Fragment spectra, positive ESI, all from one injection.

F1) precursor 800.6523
184.0727 100 C5H15NO4P+
800.6524 15 C46H91NO7P+ (precursor)
185.0819 12 C9H13O4+
523.2565 7
661.6171 6 C43H81O4+ loss of C3H10NO3P
105.1198 6
405.1599 6
125.0035 5
217.1400 5
99.0808 5 C6H11O+
328.8462 5
60.9001 5
518.4993 5
549.4933 5
666.5533 5 C40H77NO4P+ loss of C6H14O3
86.0995 5
519.5092 5
798.5612 5
Call: ether phosphatidylcholine; PC O-38:2; C46H90NO7P; [M+H]+. Retention time: 797 s.

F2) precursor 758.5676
184.0725 100 C5H15NO4P+
282.2736 26
758.5721 19 C42H81NO8P+ (precursor)
315.1923 14 C13H32O6P+
701.0134 12
457.9936 12
699.0201 12
427.7658 11
185.1694 11
427.2352 11
534.0860 11
618.5322 11
314.1943 11 C16H28NO5+
356.8578 11
500.0808 11
451.1659 10
317.2035 10
105.8651 10
Call: [M+H]+ of PC 34:2, C42H80NO8P (rule-based lipid annotation). Retention time: 396 s.

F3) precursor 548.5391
298.3454 100 C20H44N+
253.2705 67
282.2791 66 C18H36NO+
264.2656 63
453.5209 61
545.4608 61
343.2208 60
139.1133 59
252.2814 58
492.9453 57
251.2147 56
546.4269 56
249.1077 55
383.8263 55
321.2382 54
265.2730 53
545.2117 53
546.3863 52
Call: Fragments are those of a ceramide. Mass fits Cer 18:1;O2/18:0, C36H71NO3, as [M+H-H2O]+. Double-bond positions are not determined. Retention time: 664 s.

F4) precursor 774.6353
184.0745 100
774.6262 22
694.0194 17
226.9524 15
750.0180 15
355.2331 13
189.0792 13
199.0108 13
121.1049 13
516.3689 13
711.5317 13
297.1556 12
340.2913 12
308.2359 12
643.5220 12 C41H72O3P+ loss of C3H17NO4
645.5491 12
772.4930 12
185.0771 11
Call: [M+H]+ of PC O-36:1, C44H88NO7P (rule-based lipid annotation). Only the total of carbons and double bonds is known. Retention time: 676 s.

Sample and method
Study organism: Homo sapiens
Acquired on: maXis
Preparation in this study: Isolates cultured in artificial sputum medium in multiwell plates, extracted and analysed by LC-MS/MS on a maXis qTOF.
Material: culture
Medium: artificial sputum medium
Data set: CF Strains ASM Media
Keywords: Cystic Fibrosis, isolates, pathogen
